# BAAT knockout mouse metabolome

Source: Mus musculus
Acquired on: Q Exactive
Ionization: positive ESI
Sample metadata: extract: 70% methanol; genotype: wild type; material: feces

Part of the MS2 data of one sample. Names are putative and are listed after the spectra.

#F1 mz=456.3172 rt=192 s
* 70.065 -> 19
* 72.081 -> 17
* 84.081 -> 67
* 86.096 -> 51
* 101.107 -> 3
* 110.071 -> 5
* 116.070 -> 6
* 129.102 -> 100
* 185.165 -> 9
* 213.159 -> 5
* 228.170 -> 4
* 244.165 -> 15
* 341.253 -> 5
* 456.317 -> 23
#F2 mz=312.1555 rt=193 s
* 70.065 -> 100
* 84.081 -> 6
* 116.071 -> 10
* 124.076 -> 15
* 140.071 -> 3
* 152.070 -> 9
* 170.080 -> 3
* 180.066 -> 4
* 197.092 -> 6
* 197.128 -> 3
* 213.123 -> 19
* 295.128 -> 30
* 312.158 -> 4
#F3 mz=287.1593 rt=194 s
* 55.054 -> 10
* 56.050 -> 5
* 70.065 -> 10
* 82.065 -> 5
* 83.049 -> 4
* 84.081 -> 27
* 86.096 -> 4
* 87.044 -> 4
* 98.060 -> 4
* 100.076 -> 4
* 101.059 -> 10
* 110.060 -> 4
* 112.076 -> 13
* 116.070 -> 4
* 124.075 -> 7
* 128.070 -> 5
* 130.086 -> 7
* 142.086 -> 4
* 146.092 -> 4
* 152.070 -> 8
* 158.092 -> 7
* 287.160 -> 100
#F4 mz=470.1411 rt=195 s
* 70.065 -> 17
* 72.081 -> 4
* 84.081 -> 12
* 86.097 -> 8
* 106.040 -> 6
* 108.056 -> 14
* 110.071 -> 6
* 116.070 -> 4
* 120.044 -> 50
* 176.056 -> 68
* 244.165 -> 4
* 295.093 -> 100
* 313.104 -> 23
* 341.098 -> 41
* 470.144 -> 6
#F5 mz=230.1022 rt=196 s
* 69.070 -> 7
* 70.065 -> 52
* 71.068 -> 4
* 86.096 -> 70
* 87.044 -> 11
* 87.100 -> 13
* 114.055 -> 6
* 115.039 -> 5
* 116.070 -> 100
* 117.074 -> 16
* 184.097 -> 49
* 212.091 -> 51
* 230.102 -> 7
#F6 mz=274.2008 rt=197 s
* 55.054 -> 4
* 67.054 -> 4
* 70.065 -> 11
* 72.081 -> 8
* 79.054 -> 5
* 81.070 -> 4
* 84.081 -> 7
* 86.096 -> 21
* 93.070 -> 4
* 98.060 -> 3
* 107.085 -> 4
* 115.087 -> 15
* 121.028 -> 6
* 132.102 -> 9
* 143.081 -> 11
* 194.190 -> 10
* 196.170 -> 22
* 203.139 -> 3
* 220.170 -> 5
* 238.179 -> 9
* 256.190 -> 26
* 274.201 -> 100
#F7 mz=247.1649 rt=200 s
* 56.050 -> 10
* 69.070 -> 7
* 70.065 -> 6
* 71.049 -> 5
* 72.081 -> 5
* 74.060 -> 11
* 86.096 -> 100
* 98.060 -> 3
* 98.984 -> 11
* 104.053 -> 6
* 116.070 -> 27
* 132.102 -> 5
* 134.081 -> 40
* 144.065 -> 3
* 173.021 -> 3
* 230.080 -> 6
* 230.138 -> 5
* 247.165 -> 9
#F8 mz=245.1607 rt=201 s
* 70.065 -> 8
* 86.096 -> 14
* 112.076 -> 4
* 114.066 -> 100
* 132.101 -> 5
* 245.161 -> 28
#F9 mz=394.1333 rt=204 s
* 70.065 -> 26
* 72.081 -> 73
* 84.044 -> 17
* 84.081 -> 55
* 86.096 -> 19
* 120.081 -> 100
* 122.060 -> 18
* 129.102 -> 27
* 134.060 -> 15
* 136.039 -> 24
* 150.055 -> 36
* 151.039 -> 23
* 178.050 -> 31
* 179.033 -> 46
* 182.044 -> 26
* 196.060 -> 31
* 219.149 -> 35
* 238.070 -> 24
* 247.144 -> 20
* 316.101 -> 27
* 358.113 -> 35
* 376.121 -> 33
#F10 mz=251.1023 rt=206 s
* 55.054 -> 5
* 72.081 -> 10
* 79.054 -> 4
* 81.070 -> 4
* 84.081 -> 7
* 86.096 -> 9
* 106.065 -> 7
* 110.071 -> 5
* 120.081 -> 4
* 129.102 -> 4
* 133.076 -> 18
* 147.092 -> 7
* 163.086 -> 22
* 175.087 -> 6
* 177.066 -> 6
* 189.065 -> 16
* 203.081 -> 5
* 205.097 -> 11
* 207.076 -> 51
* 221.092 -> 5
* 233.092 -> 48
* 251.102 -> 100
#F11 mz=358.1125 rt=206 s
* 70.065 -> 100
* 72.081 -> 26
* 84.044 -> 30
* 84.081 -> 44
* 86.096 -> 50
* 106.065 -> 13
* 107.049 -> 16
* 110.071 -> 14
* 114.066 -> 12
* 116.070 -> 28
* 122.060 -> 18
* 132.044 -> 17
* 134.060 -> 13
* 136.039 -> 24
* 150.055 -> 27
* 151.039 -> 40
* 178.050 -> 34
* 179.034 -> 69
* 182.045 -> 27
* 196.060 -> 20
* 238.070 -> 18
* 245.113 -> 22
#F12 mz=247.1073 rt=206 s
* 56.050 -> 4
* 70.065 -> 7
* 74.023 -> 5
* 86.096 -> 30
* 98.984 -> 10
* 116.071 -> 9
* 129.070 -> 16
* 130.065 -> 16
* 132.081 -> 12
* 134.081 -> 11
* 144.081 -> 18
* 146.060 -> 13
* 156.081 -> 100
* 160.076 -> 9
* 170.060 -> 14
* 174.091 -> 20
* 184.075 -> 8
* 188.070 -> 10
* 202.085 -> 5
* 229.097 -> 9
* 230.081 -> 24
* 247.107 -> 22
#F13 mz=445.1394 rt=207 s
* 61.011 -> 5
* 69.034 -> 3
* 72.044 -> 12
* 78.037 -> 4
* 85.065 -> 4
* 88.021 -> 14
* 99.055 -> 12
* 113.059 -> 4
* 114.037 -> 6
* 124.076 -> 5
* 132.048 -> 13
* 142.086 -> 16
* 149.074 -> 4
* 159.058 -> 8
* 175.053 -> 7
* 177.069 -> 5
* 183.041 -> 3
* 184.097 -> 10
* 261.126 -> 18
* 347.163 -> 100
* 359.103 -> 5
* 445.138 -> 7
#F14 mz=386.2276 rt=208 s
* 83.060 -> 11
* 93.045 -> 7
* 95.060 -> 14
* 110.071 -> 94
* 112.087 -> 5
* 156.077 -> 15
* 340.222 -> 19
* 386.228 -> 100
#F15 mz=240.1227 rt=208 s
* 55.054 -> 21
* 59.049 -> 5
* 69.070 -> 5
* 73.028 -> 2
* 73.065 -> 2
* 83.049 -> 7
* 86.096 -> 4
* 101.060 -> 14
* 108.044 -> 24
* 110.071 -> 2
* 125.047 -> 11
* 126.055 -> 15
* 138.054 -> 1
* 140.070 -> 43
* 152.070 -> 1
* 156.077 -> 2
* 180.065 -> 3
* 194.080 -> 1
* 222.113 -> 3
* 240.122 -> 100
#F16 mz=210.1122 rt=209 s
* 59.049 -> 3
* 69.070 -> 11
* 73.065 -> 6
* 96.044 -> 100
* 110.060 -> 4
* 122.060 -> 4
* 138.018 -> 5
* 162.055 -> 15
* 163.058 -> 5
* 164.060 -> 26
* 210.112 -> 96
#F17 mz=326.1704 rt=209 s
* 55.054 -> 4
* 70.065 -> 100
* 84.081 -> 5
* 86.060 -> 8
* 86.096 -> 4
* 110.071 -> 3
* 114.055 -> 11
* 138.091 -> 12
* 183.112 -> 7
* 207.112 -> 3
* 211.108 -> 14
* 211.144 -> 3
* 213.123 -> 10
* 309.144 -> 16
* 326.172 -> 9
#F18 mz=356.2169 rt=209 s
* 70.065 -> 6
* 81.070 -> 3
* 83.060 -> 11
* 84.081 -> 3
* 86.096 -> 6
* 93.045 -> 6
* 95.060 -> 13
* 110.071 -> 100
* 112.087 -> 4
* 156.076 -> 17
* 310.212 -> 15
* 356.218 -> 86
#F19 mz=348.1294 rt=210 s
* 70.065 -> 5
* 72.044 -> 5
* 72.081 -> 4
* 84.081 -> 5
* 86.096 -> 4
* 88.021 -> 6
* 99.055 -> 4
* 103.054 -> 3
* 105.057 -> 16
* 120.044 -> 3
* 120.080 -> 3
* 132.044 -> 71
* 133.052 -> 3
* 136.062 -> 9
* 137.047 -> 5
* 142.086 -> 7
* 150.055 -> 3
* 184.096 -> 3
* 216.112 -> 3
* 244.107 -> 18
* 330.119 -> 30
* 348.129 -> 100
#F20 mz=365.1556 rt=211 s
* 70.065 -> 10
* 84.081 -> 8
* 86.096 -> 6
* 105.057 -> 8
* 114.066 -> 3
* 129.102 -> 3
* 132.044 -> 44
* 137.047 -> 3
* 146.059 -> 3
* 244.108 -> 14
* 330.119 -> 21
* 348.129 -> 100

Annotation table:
F1 (456.3172): Ion C22H42N5O5+, likely [M+H]+ of C22H41N5O5; structure open.
Peak assignments: 70.065 C4H8N+ | 72.081 C4H10N+ | 84.081 C5H10N+ | 86.096 C5H12N+ | 110.071 C5H8N3+ | 116.070 C5H10NO2+ | 129.102 C6H13N2O+ | 185.165 C10H21N2O+ | 213.159 C11H21N2O2+ | 244.165 C11H22N3O3+ | 456.317 C22H42N5O5+ precursor
Structure candidates for C22H41N5O5 [M+H]+, most likely first: CCC(C)C(N)C(=O)NC(C(=O)NC(CCCCN)C(=O)N1CCCC1C(=O)O)C(C)C (in silico), p=18% | none of these, p=82%
F2 (312.1555): Ion C14H22N3O5+, likely [M+H]+ of C14H21N3O5; structure open. Class: Carboxylic acids and derivatives. Estimated probability 0.95.
Peak assignments: 70.065 C4H8N+ | 84.081 C5H10N+ | 116.071 C5H10NO2+ | 124.076 C7H10NO+ | 152.070 C8H10NO2+ | 197.092 C9H13N2O3+ | 213.123 C10H17N2O3+ | 295.128 C14H19N2O5+ | 312.158 C14H22N3O5+ precursor
Structure candidates for C14H21N3O5 [M+H]+, most likely first: NC(=O)CCC(=O)N1CCCC1C(=O)N1CCCC1C(=O)O (in silico), p=21% | none of these, p=79%
F3 (287.1593): Ion formula C13H23N2O5+; adduct and structure open. Class: Carboxylic acids and derivatives.
Peak assignments: 55.054 C4H7+ | 56.050 C3H6N+ | 70.065 C4H8N+ | 82.065 C5H8N+ | 83.049 C5H7O+ | 84.081 C5H10N+ | 86.096 C5H12N+ | 87.044 C4H7O2+ | 98.060 C5H8NO+ | 100.076 C5H10NO+ | 101.059 C5H9O2+ | 110.060 C6H8NO+ | 112.076 C6H10NO+ | 116.070 C5H10NO2+ | 124.075 C7H10NO+ | 128.070 C6H10NO2+ | 130.086 C6H12NO2+ | 142.086 C7H12NO2+ | 152.070 C8H10NO2+ | 287.160 C13H23N2O5+ precursor
F4 (470.1411): Ion C20H20N7O7+, likely [M+H]+ of C20H19N7O7; structure open. Class: Carboxylic acids and derivatives. Estimated probability 0.96.
Peak assignments: 70.065 C4H8N+ | 72.081 C4H10N+ | 84.081 C5H10N+ | 86.097 C5H12N+ | 106.040 C5H4N3+ | 108.056 C5H6N3+ | 110.071 C5H8N3+ | 120.044 C7H6NO+ | 176.056 C7H6N5O+ | 341.098 C15H13N6O4+ | 470.144 C20H20N7O7+ precursor
Structure candidates for C20H19N7O7 [M+H]+, most likely first: N=c1nc(O)c2nc(CN(C=O)c3ccc(C(=O)NC(CCC(=O)O)C(=O)O)cc3)cnc2[nH]1, p=45% | none of these, p=55%
F5 (230.1022): Ion C10H16NO5+, likely [M+H]+ of C10H15NO5; structure open. Class: Carboxylic acids and derivatives.
Peak assignments: 69.070 C5H9+ | 70.065 C4H8N+ | 86.096 C5H12N+ | 87.044 C4H7O2+ | 114.055 C5H8NO2+ | 115.039 C5H7O3+ | 116.070 C5H10NO2+ | 184.097 C9H14NO3+ | 212.091 C10H14NO4+ | 230.102 C10H16NO5+ precursor
Structure candidates for C10H15NO5 [M+H]+, most likely first: 1-(4-carboxybutanoyl)pyrrolidine-2-carboxylic acid, O=C(O)CCCC(=O)N1CCCC1C(=O)O, p=16% | CC(CC(=O)O)C(=O)N1CCCC1C(=O)O, p=16% | 1-[(3R)-3-carboxybutanoyl]pyrrolidine-2-carboxylic acid, CC(CC(=O)N1CCCC1C(=O)O)C(=O)O, p=16% | none of these, p=52%
F6 (274.2008): Ion C14H28NO4+, likely [M+H]+ of C14H27NO4; structure open.
Peak assignments: 55.054 C4H7+ | 67.054 C5H7+ | 70.065 C4H8N+ | 72.081 C4H10N+ | 79.054 C6H7+ | 81.070 C6H9+ | 84.081 C5H10N+ | 86.096 C5H12N+ | 93.070 C7H9+ | 98.060 C5H8NO+ | 107.085 C8H11+ | 121.028 C7H5O2+ | 132.102 C6H14NO2+ | 194.190 C13H24N+ | 196.170 C12H22NO+ | 220.170 C14H22NO+ | 256.190 C14H26NO3+ | 274.201 C14H28NO4+ precursor
F7 (247.1649): Ion formula C11H23N2O4+; adduct and structure open. Class: Carboxylic acids and derivatives. Estimated probability 1.00.
Peak assignments: 56.050 C3H6N+ | 69.070 C5H9+ | 70.065 C4H8N+ | 71.049 C4H7O+ | 72.081 C4H10N+ | 74.060 C3H8NO+ | 86.096 C5H12N+ | 116.070 C5H10NO2+ | 132.102 C6H14NO2+ | 134.081 C5H12NO3+ | 230.138 C11H20NO4+ | 247.165 C11H23N2O4+ precursor
F8 (245.1607): Ion C10H21N4O3+, likely [M+H]+ of C10H20N4O3; structure open. Class: Carboxylic acids and derivatives. Estimated probability 0.98.
Peak assignments: 70.065 C4H8N+ | 86.096 C5H12N+ | 114.066 C4H8N3O+ | 132.101 C6H14NO2+ | 245.161 C10H21N4O3+ precursor
Structure candidates for C10H20N4O3 [M+H]+, most likely first: CCC(C)C(NC(=O)CN(C)C(=N)N)C(=O)O, p=11% | CC(C)CC(NC(=O)CN(C)C(=N)N)C(=O)O, p=10% | none of these, p=79%
F9 (394.1333): Ion C15H24NO11+, likely [M+H]+ of C15H23NO11; structure open.
Peak assignments: 70.065 C4H8N+ | 72.081 C4H10N+ | 84.044 C4H6NO+ | 84.081 C5H10N+ | 86.096 C5H12N+ | 120.081 C8H10N+ | 122.060 C7H8NO+ | 134.060 C8H8NO+ | 136.039 C7H6NO2+ | 150.055 C8H8NO2+ | 151.039 C8H7O3+ | 178.050 C9H8NO3+ | 179.033 C9H7O4+ | 182.044 C8H8NO4+ | 196.060 C9H10NO4+ | 358.113 C15H20NO9+
Structure candidates for C15H23NO11 [M+H]+, most likely first: CC(=O)NC1C(O)CC(O)(C(=O)O)OC1C(OC(C)=O)C(O)COC(C)=O, p=32% | CC(=O)NC1C(O)CC(O)(C(=O)O)OC1C(O)C(COC(C)=O)OC(C)=O, p=13% | CC(=O)NC(C(O)CC(=O)C(=O)O)C(O)C(OC(C)=O)C(O)COC(C)=O, p=7% | none of these, p=48%
F10 (251.1023): Ion formula C12H15N2O4+; adduct and structure open.
Peak assignments: 55.054 C4H7+ | 72.081 C4H10N+ | 79.054 C6H7+ | 81.070 C6H9+ | 84.081 C5H10N+ | 106.065 C7H8N+ | 120.081 C8H10N+ | 133.076 C8H9N2+ | 147.092 C9H11N2+ | 163.086 C9H11N2O+ | 175.087 C10H11N2O+ | 177.066 C9H9N2O2+ | 189.065 C10H9N2O2+ | 203.081 C11H11N2O2+ | 205.097 C11H13N2O2+ | 207.076 C10H11N2O3+ | 221.092 C11H13N2O3+ | 233.092 C12H13N2O3+ | 251.102 C12H15N2O4+ precursor
F11 (358.1125): Ion formula C15H20NO9+; adduct and structure open. Possibly formed in the source.
Peak assignments: 70.065 C4H8N+ | 72.081 C4H10N+ | 84.044 C4H6NO+ | 84.081 C5H10N+ | 86.096 C5H12N+ | 106.065 C7H8N+ | 107.049 C7H7O+ | 116.070 C5H10NO2+ | 122.060 C7H8NO+ | 132.044 C8H6NO+ | 134.060 C8H8NO+ | 136.039 C7H6NO2+ | 150.055 C8H8NO2+ | 151.039 C8H7O3+ | 178.050 C9H8NO3+ | 179.034 C9H7O4+ | 182.045 C8H8NO4+ | 196.060 C9H10NO4+ | 238.070 C11H12NO5+
F12 (247.1073): Ion C13H15N2O3+, likely [M+H]+ of C13H14N2O3; structure open.
Peak assignments: 56.050 C3H6N+ | 70.065 C4H8N+ | 74.023 C2H4NO2+ | 116.071 C5H10NO2+ | 129.070 C10H9+ | 130.065 C9H8N+ | 132.081 C9H10N+ | 144.081 C10H10N+ | 146.060 C9H8NO+ | 156.081 C11H10N+ | 160.076 C10H10NO+ | 170.060 C11H8NO+ | 174.091 C11H12NO+ | 184.075 C12H10NO+ | 188.070 C11H10NO2+ | 202.085 C12H12NO2+ | 229.097 C13H13N2O2+ | 230.081 C13H12NO3+ | 247.107 C13H15N2O3+ precursor
Structure candidates for C13H14N2O3 [M+H]+, most likely first: O=C(O)C1Cc2c([nH]c3ccccc23)C(CO)N1, p=43% | 2-amino-5-(1H-indol-3-yl)-4-oxopentanoic acid, NC(CC(=O)Cc1c[nH]c2ccccc12)C(=O)O, p=4% | none of these, p=53%
F13 (445.1394): Ion C15H30N2O9PS+, likely [M+H]+ of C15H29N2O9PS; structure open. Class: Carboxylic acids and derivatives. Estimated probability 0.96.
Peak assignments: 61.011 C2H5S+ | 72.044 C3H6NO+ | 78.037 C2H8NS+ | 85.065 C5H9O+ | 88.021 C3H6NS+ | 99.055 C4H7N2O+ | 114.037 C5H8NS+ | 124.076 C7H10NO+ | 132.048 C5H10NOS+ | 142.086 C7H12NO2+ | 159.058 C6H11N2OS+ | 184.097 C9H14NO3+ | 261.126 C11H21N2O3S+ | 347.163 C15H27N2O5S+ | 359.103 C11H24N2O7PS+ | 445.138 C15H30N2O9PS+ precursor
F14 (386.2276): Level 3: related to the [M+H]+ ion of a known compound, CCCCCC(C)NC(Cc1cnc[nH]1)C(=O)O, with +C5H8O4 (+132.0423 Da). That gives C18H31N3O6 ([M+H]+). The scaffold is a hypothesis.
Peak assignments: 83.060 C4H7N2+ | 93.045 C5H5N2+ | 95.060 C5H7N2+ | 110.071 C5H8N3+ | 112.087 C5H10N3+ | 156.077 C6H10N3O2+ | 340.222 C17H30N3O4+ | 386.228 C18H32N3O6+ precursor
F15 (240.1227): Ion formula C12H18NO4+; adduct and structure open. Estimated probability 0.99.
Peak assignments: 55.054 C4H7+ | 59.049 C3H7O+ | 69.070 C5H9+ | 73.028 C3H5O2+ | 73.065 C4H9O+ | 83.049 C5H7O+ | 86.096 C5H12N+ | 101.060 C5H9O2+ | 108.044 C6H6NO+ | 125.047 C6H7NO2+• | 126.055 C6H8NO2+ | 140.070 C7H10NO2+ | 180.065 C9H10NO3+ | 222.113 C12H16NO3+ | 240.122 C12H18NO4+ precursor
Structure candidates for C12H17NO4 [M+H]+, most likely first: CCc1c(O)c(=O)ccn1CCCCC(=O)O (in silico), p=17% | none of these, p=83%
F16 (210.1122): Ion formula probably C11H16NO3+.
Peak assignments: 69.070 C5H9+ | 73.065 C4H9O+ | 96.044 C5H6NO+ | 110.060 C6H8NO+ | 138.018 C6H4NO3+ | 162.055 C9H8NO2+ | 210.112 C11H16NO3+ precursor
Structure candidates for C11H15NO3 [M+H]+, most likely first: 2-(3-hydroxypyridin-1-ium-1-yl)-4-methylpentanoate, CC(C)CC(C(=O)[O-])[n+]1cccc(O)c1, p=14% | none of these, p=86%
F17 (326.1704): Ion C15H24N3O5+, likely [M+H]+ of C15H23N3O5; structure open.
Peak assignments: 55.054 C4H7+ | 70.065 C4H8N+ | 84.081 C5H10N+ | 86.060 C4H8NO+ | 114.055 C5H8NO2+ | 138.091 C8H12NO+ | 183.112 C9H15N2O2+ | 211.108 C10H15N2O3+ | 213.123 C10H17N2O3+ | 309.144 C15H21N2O5+ | 326.172 C15H24N3O5+ precursor
F18 (356.2169): Ion C17H30N3O5+, likely [M+H]+ of C17H29N3O5; structure open. Class: Carboxylic acids and derivatives. Estimated probability 0.87.
Peak assignments: 70.065 C4H8N+ | 83.060 C4H7N2+ | 86.096 C5H12N+ | 93.045 C5H5N2+ | 95.060 C5H7N2+ | 110.071 C5H8N3+ | 156.076 C6H10N3O2+ | 310.212 C16H28N3O3+ | 356.218 C17H30N3O5+ precursor
F19 (348.1294): Ion formula C15H18N5O5+; adduct and structure open. This ion alone may not settle the call.
Peak assignments: 70.065 C4H8N+ | 72.044 C3H6NO+ | 72.081 C4H10N+ | 84.081 C5H10N+ | 86.096 C5H12N+ | 99.055 C4H7N2O+ | 105.057 C7H7N+• | 120.044 C7H6NO+ | 120.080 C8H10N+ | 132.044 C8H6NO+ | 136.062 C5H6N5+ | 142.086 C7H12NO2+ | 244.107 C13H14N3O2+ | 330.119 C15H16N5O4+ | 348.129 C15H18N5O5+ precursor
F20 (365.1556): Ion formula C15H21N6O5+; adduct and structure open.
Peak assignments: 70.065 C4H8N+ | 84.081 C5H10N+ | 86.096 C5H12N+ | 132.044 C8H6NO+ | 244.108 C13H14N3O2+ | 330.119 C15H16N5O4+ | 348.129 C15H18N5O5+
